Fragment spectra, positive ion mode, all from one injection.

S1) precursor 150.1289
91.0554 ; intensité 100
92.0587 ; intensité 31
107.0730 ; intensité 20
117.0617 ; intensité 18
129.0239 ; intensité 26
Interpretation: Ion formula C10H16N+; adduct and structure open. (p = 0.92). Retention time: 2.7 min.
Annotated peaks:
  91.0554 C7H7+ (C3H9N lost)

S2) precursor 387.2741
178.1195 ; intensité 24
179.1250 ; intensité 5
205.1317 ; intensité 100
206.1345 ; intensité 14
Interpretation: Ion formula C20H36N4NaO2+; adduct and structure open. (p = 0.98). Retention time: 3.8 min.
Annotated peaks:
  178.1195 C9H17NNaO+

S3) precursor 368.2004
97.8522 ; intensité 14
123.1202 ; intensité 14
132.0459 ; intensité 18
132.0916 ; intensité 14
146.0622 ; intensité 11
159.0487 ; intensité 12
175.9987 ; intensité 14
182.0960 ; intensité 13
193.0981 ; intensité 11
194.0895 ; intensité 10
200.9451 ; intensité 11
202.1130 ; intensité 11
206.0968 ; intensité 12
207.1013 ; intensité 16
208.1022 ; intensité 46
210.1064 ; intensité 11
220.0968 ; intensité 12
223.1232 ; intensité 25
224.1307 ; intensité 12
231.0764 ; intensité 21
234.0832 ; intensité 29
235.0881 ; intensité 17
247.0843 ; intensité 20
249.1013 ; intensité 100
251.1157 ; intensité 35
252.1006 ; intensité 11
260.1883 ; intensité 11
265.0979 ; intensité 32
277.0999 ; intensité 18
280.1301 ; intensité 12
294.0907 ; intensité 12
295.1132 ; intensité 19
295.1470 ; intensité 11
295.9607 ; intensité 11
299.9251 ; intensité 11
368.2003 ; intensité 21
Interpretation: Ion formula C21H26N3O3+; adduct and structure open. (p = 1.00). Retention time: 3.9 min.
Annotated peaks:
  132.0459 C8H6NO+
  182.0960 C13H12N+ (C8H14N2O3 lost)
  193.0981 C10H13N2O2+ (C11H13NO lost)
  194.0895 C9H12N3O2+ (C12H14O lost)
  206.0968 C15H12N+ (C6H14N2O3 lost)
  207.1013 C12H15O3+ (C9H11N3 lost)
  220.0968 C12H14NO3+ (C9H12N2 lost)
  223.1232 C15H15N2+ (C6H11NO3 lost)
  231.0764 C12H11N2O3+ (C9H15N lost)
  235.0881 C15H11N2O+ (C6H15NO2 lost)
  249.1013 C16H13N2O+ (C5H13NO2 lost)
  251.1157 C16H15N2O+ (C5H11NO2 lost)
  252.1006 C16H14NO2+ (C5H12N2O lost)
  265.0979 C16H13N2O2+ (C5H13NO lost)
  280.1301 C18H18NO2+ (C3H8N2O lost)

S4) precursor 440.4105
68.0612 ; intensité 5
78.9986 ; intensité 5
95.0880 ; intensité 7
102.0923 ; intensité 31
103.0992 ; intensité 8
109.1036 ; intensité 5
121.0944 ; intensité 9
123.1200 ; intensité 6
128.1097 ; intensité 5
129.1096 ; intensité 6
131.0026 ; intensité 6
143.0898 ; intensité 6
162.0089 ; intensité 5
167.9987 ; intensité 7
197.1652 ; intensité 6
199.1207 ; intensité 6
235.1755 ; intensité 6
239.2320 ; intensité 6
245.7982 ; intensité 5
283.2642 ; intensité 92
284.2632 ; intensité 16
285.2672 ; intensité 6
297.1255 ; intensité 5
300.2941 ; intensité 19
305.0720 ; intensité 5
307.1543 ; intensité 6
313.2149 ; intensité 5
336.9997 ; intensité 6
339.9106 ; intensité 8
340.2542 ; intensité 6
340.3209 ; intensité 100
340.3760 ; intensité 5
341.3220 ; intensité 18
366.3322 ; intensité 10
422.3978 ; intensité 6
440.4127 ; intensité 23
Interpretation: C27H54NO3+; most likely C27H53NO3 as [M+H]+. No structure assigned. Class: Fatty Acyls. (p = 0.90). Retention time: 6.0 min.
Annotated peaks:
  102.0923 C5H12NO+
  283.2642 C18H35O2+ (C9H19NO lost)
  340.3209 C21H42NO2+ (C6H12O lost)
  366.3322 C23H44NO2+ (C4H10O lost)
  422.3978 C27H52NO2+ (H2O lost)
  440.4127 C27H54NO3+ (precursor)
Ranked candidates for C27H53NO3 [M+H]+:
  CCCCCCCCCCCCCCCC(=O)OCCN1C(C)(C)CC(O)CC1(C)C (in silico), p=0.21
  something else, p=0.79

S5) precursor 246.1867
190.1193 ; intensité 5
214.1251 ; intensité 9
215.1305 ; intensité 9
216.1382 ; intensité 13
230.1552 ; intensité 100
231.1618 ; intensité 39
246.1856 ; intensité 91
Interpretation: C16H24NO+; most likely C16H23NO as [M+H]+. No structure assigned. (p = 0.92). Retention time: 6.5 min.
Annotated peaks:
  216.1382 C14H18NO+ (C2H6 lost)
  230.1552 C15H20NO+ (CH4 lost)
  246.1856 C16H24NO+ (precursor)
Ranked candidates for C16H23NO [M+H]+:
  5,7-ditert-butyl-2-methyl-1,3-benzoxazole, Cc1nc2cc(C(C)(C)C)cc(C(C)(C)C)c2o1, p=0.33
  6,8-ditert-butyl-2H-pyrano[2,3-c]pyridine, CC(C)(C)c1cc2c(c(C(C)(C)C)n1)OCC=C2, p=0.04
  something else, p=0.63

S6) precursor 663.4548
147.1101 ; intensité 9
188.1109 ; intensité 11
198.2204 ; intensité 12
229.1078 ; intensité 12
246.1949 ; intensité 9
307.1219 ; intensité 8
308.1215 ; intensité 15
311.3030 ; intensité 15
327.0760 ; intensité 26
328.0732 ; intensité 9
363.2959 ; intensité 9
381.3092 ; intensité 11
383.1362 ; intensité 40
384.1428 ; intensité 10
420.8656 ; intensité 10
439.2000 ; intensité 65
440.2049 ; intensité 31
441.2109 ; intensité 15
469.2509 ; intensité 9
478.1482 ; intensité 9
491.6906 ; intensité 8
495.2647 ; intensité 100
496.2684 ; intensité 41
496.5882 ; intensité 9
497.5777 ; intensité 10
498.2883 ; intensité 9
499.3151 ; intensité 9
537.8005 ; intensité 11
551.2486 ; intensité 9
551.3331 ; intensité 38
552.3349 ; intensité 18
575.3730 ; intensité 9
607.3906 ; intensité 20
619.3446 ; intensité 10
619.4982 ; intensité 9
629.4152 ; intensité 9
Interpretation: Ion formula C42H64O4P+; adduct and structure open. (p = 0.97). Retention time: 7.1 min.
Annotated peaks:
  381.3092 C20H46O4P+
  383.1362 C22H24O4P+
  439.2000 C26H32O4P+
  469.2509 C28H38O4P+ (C14H26 lost)
  495.2647 C30H40O4P+ (C12H24 lost)
  551.3331 C34H48O4P+ (C8H16 lost)
  607.3906 C38H56O4P+ (C4H8 lost)
  629.4152 C41H58O3P+ (CH6O lost)
Ranked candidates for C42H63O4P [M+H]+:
  Tris(2,4-di-tert-butylphenyl)phosphate, CC(C)(C)c1ccc(OP(=O)(Oc2ccc(C(C)(C)C)cc2C(C)(C)C)Oc2ccc(C(C)(C)C)cc2C(C)(C)C)c(C(C)(C)C)c1, p=0.22
  something else, p=0.78

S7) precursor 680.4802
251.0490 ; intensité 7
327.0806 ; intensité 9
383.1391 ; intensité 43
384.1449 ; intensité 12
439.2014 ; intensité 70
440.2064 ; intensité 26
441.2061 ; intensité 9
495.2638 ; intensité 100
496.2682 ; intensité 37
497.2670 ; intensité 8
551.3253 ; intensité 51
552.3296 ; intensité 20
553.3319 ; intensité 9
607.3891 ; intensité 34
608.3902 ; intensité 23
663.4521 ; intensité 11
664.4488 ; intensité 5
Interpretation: Ion formula C42H67NO4P+; adduct and structure open. Class: Organic phosphoric acids and derivatives. (p = 0.94). Retention time: 7.7 min.
Annotated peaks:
  383.1391 C22H24O4P+
  439.2014 C26H32O4P+
  495.2638 C30H40O4P+ (C12H27N lost)
  551.3253 C34H48O4P+ (C8H19N lost)
  607.3891 C38H56O4P+ (C4H11N lost)
  608.3902 C37H55NO4P+ (C5H12 lost)
  663.4521 C42H64O4P+ (NH3 lost)
  664.4488 C41H63NO4P+ (CH4 lost)

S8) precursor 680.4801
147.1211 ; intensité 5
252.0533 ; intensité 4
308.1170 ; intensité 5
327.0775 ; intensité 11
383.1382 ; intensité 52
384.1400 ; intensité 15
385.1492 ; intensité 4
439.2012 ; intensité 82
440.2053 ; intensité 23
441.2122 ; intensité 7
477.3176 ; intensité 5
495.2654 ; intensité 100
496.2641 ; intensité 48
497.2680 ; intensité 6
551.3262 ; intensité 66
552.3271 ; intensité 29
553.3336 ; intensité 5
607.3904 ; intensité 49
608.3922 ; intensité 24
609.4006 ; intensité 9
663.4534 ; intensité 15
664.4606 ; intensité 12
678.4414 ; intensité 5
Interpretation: Ion formula C42H67NO4P+; adduct and structure open. Class: Organic phosphoric acids and derivatives. (p = 0.94). Retention time: 8.0 min.
Annotated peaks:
  383.1382 C22H24O4P+
  439.2012 C26H32O4P+
  495.2654 C30H40O4P+ (C12H27N lost)
  496.2641 C29H39NO4P+ (C13H28 lost)
  551.3262 C34H48O4P+ (C8H19N lost)
  607.3904 C38H56O4P+ (C4H11N lost)
  609.4006 C38H58O4P+ (C4H9N lost)
  663.4534 C42H64O4P+ (NH3 lost)

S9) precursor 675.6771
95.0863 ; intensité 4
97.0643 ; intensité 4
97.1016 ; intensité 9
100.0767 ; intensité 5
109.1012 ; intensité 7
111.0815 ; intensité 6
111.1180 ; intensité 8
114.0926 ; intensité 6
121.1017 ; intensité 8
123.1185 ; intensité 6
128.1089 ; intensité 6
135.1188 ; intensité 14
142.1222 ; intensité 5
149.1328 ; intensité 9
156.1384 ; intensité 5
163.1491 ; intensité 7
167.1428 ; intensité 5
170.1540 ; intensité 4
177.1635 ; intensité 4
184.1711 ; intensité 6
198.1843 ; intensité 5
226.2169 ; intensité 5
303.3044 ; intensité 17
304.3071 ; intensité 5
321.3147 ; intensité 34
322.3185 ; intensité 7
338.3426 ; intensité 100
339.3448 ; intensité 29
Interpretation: Ion formula C44H87N2O2+; adduct and structure open. Class: Fatty Acyls. (p = 0.99). Retention time: 8.2 min.
Annotated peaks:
  95.0863 C7H11+
  97.0643 C6H9O+
  97.1016 C7H13+
  100.0767 C5H10NO+
  109.1012 C8H13+
  111.0815 C7H11O+
  111.1180 C8H15+
  114.0926 C6H12NO+
  121.1017 C9H13+
  142.1222 C8H16NO+
  149.1328 C11H17+
  156.1384 C9H18NO+
  163.1491 C12H19+
  167.1428 C11H19O+
  170.1540 C10H20NO+
  177.1635 C13H21+
  184.1711 C11H22NO+
  198.1843 C12H24NO+
  226.2169 C14H28NO+
  303.3044 C22H39+
  321.3147 C22H41O+
  338.3426 C22H44NO+

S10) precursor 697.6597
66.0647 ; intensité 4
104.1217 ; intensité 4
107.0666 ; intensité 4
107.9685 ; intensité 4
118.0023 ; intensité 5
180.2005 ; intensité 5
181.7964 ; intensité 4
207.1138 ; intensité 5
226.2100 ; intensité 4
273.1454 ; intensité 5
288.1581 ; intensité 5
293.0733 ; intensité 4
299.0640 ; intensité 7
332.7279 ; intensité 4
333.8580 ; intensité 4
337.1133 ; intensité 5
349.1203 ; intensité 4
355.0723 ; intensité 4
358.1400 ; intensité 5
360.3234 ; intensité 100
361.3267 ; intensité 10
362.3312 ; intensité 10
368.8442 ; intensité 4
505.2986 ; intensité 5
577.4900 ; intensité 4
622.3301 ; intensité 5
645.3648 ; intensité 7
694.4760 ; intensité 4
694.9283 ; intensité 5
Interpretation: Ion formula C44H86N2NaO2+; adduct and structure open. Another ion of the same compound would help confirm this. (p = 0.95). Retention time: 8.2 min.

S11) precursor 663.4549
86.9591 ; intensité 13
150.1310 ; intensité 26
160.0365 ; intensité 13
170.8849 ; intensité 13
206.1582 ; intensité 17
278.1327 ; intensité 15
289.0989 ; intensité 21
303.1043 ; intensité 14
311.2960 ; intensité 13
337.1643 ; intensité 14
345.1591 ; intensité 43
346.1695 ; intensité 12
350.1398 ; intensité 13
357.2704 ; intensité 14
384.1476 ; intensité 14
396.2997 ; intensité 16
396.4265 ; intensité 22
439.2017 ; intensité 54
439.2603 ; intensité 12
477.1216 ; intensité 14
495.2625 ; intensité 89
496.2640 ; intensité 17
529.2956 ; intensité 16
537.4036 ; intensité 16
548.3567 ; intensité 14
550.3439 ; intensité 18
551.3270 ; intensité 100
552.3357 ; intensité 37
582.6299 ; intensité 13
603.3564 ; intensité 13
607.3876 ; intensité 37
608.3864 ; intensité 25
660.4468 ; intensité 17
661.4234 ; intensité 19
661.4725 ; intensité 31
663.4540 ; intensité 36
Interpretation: Ion formula C42H64O4P+; adduct and structure open. (p = 0.99). Retention time: 8.8 min.
Annotated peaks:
  439.2017 C26H32O4P+
  495.2625 C30H40O4P+ (C12H24 lost)
  551.3270 C34H48O4P+ (C8H16 lost)
  607.3876 C38H56O4P+ (C4H8 lost)
  663.4540 C42H64O4P+ (precursor)
Ranked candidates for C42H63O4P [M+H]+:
  Tris(2,4-di-tert-butylphenyl)phosphate, CC(C)(C)c1ccc(OP(=O)(Oc2ccc(C(C)(C)C)cc2C(C)(C)C)Oc2ccc(C(C)(C)C)cc2C(C)(C)C)c(C(C)(C)C)c1, p=0.43
  tris(2,6-ditert-butylphenyl) phosphate, CC(C)(C)c1cccc(C(C)(C)C)c1OP(=O)(Oc1c(C(C)(C)C)cccc1C(C)(C)C)Oc1c(C(C)(C)C)cccc1C(C)(C)C, p=0.06
  tris(2,5-ditert-butylphenyl) phosphate, CC(C)(C)c1ccc(C(C)(C)C)c(OP(=O)(Oc2cc(C(C)(C)C)ccc2C(C)(C)C)Oc2cc(C(C)(C)C)ccc2C(C)(C)C)c1, p=0.04
  something else, p=0.47

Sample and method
Instrument: maXis
Study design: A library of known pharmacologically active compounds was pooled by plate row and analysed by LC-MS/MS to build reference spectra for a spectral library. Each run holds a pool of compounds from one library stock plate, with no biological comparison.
Run type: standard
Extract: methanol
Dose: 10 µM
Dataset: NIH Pharmacologically Active Library
Accession: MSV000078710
